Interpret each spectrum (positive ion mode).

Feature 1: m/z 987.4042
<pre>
195.0627=61 C8H12NaO4+
213.0732=12 C8H14NaO5+
281.0991=100 C12H18NaO6+
299.1096=13 C12H20NaO7+
367.1364=47 C16H24NaO8+
385.1468=10 C16H26NaO9+
453.1732=25
471.1839=7
539.2099=16
557.2204=7
625.2463=10
643.2566=4
711.2827=7
987.4039=66 C44H68NaO23+ precursor
</pre>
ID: Likely formula C44H68O23 ([M+Na]+, ion C44H68NaO23+). (p = 0.95). tR 643 s.
Candidates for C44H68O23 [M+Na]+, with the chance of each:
- CC(O)CC(=O)OC(C)CC(=O)OC(C)CC(=O)OC(C)CC(=O)OC(C)CC(=O)OC(C)CC(=O)OC(C)CC(=O)OC(C)CC(=O)OC(C)CC(=O)OC(C)CC(=O)OC(C)CC(=O)O (in silico), p=0.22
- something else, p=0.78

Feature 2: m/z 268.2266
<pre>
79.0543=12 C6H7+
81.0700=22 C6H9+
83.0856=7 C6H11+
85.1013=76 C6H13+
93.0698=14 C7H9+
95.0855=28 C7H11+
97.1011=18 C7H13+
107.0856=11 C8H11+
109.1012=18 C8H13+
113.0961=100 C7H13O+
121.1011=47 C9H13+
123.0805=13 C8H11O+
123.1168=10 C9H15+
125.0960=40 C8H13O+
135.0804=7 C9H11O+
135.1168=15 C10H15+
139.1117=16 C9H15O+
141.1273=12 C9H17O+
153.1272=7 C10H17O+
155.1066=45 C9H15O2+
156.1385=8 C9H18NO+
191.1793=6 C14H23+ loss of C2H7NO2
205.1952=12 C15H25+ loss of CH5NO2
215.1793=11 C16H23+ loss of 2 H2O + NH3
223.2059=11 C15H27O+ loss of CH3NO
233.1899=24 C16H25O+ loss of H2O + NH3
251.2003=77 C16H27O2+ loss of NH3
268.2266=28 C16H30NO2+ precursor
</pre>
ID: Composition C16H30NO2+; not identified further. (p = 0.98). tR 643 s.

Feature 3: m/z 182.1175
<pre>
93.0699=4 C7H9+ loss of C3H7NO2
95.0855=5 C7H11+ loss of C3H5NO2
96.0443=66 C5H6NO+ loss of C5H10O
98.0601=6 C5H8NO+ loss of C5H8O
112.1121=8 C7H14N+ loss of C3H2O2
112.9667=12
121.0648=14 C8H9O+ loss of C2H7NO
121.1012=5 C9H13+ loss of CH3NO2
130.9772=3
136.1121=6 C9H14N+ loss of CH2O2
139.9877=3
140.9612=4
154.1225=11 C9H16NO+ loss of CO
158.9720=5
164.1071=20 C10H14NO+ loss of H2O
182.1175=100 C10H16NO2+ precursor
</pre>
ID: Composition C10H16NO2+; not identified further. (p = 1.00). tR 644 s.

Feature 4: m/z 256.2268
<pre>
79.0543=8 C6H7+
81.0700=68 C6H9+
83.0856=43 C6H11+
91.0542=8 C7H7+
93.0699=14 C7H9+
95.0855=100 C7H11+
97.1012=65 C7H13+
107.0854=18 C8H11+
109.1012=54 C8H13+
111.1168=34 C8H15+
119.0855=11 C9H11+
121.1011=44 C9H13+
123.1167=34 C9H15+
125.0960=12 C8H13O+
133.1011=26 C10H13+
135.1165=16 C10H15+
137.0962=9 C9H13O+
137.1322=18 C10H17+
139.1115=20 C9H15O+
147.1169=30
151.1119=10
161.1322=12 C12H17+ loss of C3H13NO2
165.1274=10
179.1791=9 C13H23+ loss of C2H7NO2
203.1794=66 C15H23+ loss of 2 H2O + NH3
221.1903=36 C15H25O+ loss of H2O + NH3
239.2002=10 C15H27O2+ loss of NH3
256.2272=27 C15H30NO2+ precursor
</pre>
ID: Composition C15H30NO2+; not identified further. (p = 0.99). tR 644 s.

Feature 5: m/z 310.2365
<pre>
79.0545=10 C6H7+
81.0700=17 C6H9+
83.0856=7 C6H11+
85.1012=22 C6H13+
91.0542=8 C7H7+
93.0699=15 C7H9+
95.0855=17 C7H11+
105.0699=7 C8H9+
107.0854=15 C8H11+
109.1009=8 C8H13+
113.0960=26 C7H13O+
119.0854=12 C9H11+
121.1011=19 C9H13+
131.0856=8 C10H11+
133.1013=6 C10H13+
135.1168=20 C10H15+
145.1010=8 C11H13+
159.1169=8 C12H15+
177.1273=7 C12H17O+
219.2110=8 C16H27+ loss of C2H5NO3
229.1950=11 C17H25+ loss of CH7NO3
247.2056=17 C17H27O+ loss of CH5NO2
257.1898=10 C18H25O+ loss of 2 H2O + NH3
265.1795=19 C16H25O3+ loss of C2H7N
275.2000=27 C18H27O2+ loss of H2O + NH3
292.2266=100 C18H30NO2+ loss of H2O
293.2106=65 C18H29O3+ loss of NH3
310.2353=15 C18H32NO3+ precursor
</pre>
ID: Composition C18H32NO3+; not identified further. (p = 0.99). tR 644 s.

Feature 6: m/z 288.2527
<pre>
88.0757=51 C4H10NO+
106.0863=100 C4H12NO2+
227.2007=23 C14H27O2+ loss of C2H7NO
270.2426=4 C16H32NO2+ loss of H2O
288.2527=15 C16H34NO3+ precursor
</pre>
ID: [M+H]+ of C16H33NO3: Lauryl diethanolamide, CCCCCCCCCCCC(=O)N(CCO)CCO, or an isomer much like it. Class: Fatty Acyls. (p = 0.99). tR 645 s.
Candidates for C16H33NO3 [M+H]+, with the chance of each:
- Lauryl diethanolamide, CCCCCCCCCCCC(=O)N(CCO)CCO, p=0.16
- something else, p=0.84

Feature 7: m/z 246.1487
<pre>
94.0651=37 C6H8N+
111.0441=100 C6H7O2+
146.0600=26 C9H8NO+
158.0963=8 C11H12N+ loss of C4H8O2
186.0914=21 C12H12NO+ loss of C3H8O
204.1019=25 C12H14NO2+ loss of C3H6
246.1488=21 C15H20NO2+ precursor
</pre>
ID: Likely formula C15H19NO2 ([M+H]+, ion C15H20NO2+). (p = 0.82). tR 645 s.

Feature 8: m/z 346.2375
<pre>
110.0600=11 C6H8NO+
111.0440=100 C6H7O2+
140.0705=72 C7H10NO2+
219.1745=72 C15H23O+
</pre>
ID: Likely formula C21H31NO3 ([M+H]+, ion C21H32NO3+). Class: Benzene and substituted derivatives. (p = 0.97). tR 645 s.

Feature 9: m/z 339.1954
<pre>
119.0856=14 C9H11+
133.0648=100 C9H9O+
143.0856=5 C11H11+
145.1011=26 C11H13+
156.0934=13 C12H12+•
171.1168=44 C13H15+
189.1276=6 C13H17O+
289.1367=4
307.1467=10
</pre>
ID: Composition C22H27O3+; not identified further. (p = 1.00). tR 648 s.

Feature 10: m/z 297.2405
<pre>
79.0543=22 C6H7+
81.0700=85 C6H9+
83.0856=28 C6H11+
85.1012=31 C6H13+
91.0541=11 C7H7+
93.0698=34 C7H9+
95.0854=73 C7H11+
97.0648=13 C6H9O+
97.1011=28 C7H13+
107.0855=39 C8H11+
109.1011=56 C8H13+
113.0960=35 C7H13O+
119.0856=11 C9H11+
121.1011=45 C9H13+
123.1167=23 C9H15+
125.0962=15 C8H13O+
127.1117=22 C8H15O+
133.1012=27 C10H13+
135.0800=13 C9H11O+
135.1166=41 C10H15+
141.1272=24 C9H17O+
149.0957=12 C10H13O+
149.1325=24 C11H17+
153.1277=15 C10H17O+
243.2116=17 C18H27+ loss of 3 H2O
261.2207=34 C18H29O+ loss of 2 H2O
279.2310=100 C18H31O2+ loss of H2O
297.2406=27 C18H33O3+ precursor
</pre>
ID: Composition C18H33O3+; not identified further. (p = 1.00). tR 649 s.

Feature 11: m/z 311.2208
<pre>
81.0700=16 C6H9+
83.0857=8 C6H11+
85.0286=10 C4H5O2+
91.0542=13 C7H7+
93.0699=24 C7H9+
95.0492=16 C6H7O+
95.0855=81 C7H11+
99.0804=14 C6H11O+
107.0853=12 C8H11+
109.1012=30 C8H13+
119.0856=31 C9H11+
121.1013=10 C9H13+
123.0803=21 C8H11O+
131.0857=8 C10H11+
133.1013=33 C10H13+
135.1165=11 C10H15+
137.0960=36 C9H13O+
151.1118=34 C10H15O+
155.1066=85 C9H15O2+
159.1169=9 C12H15+
177.1274=11 C12H17O+
223.1323=10 C13H19O3+ loss of C5H12O
229.1956=10 C17H25+ loss of CH6O4
247.2059=10 C17H27O+ loss of CH2O2 + H2O
251.2003=13 C16H27O2+ loss of C2H4O2
270.3157=8
275.1999=32 C18H27O2+ loss of 2 H2O
293.2095=100 C18H29O3+ loss of H2O
</pre>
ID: Composition C18H31O4+; not identified further. (p = 1.00). tR 649 s.

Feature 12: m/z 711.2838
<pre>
195.0627=47 C8H12NaO4+
281.0990=81 C12H18NaO6+
367.1364=51 C16H24NaO8+
453.1729=33 C20H30NaO10+
539.2101=19
625.2470=14
711.2837=100 C32H48NaO16+ precursor
</pre>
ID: Composition C32H48NaO16+; not identified further. (p = 0.99). tR 651 s.
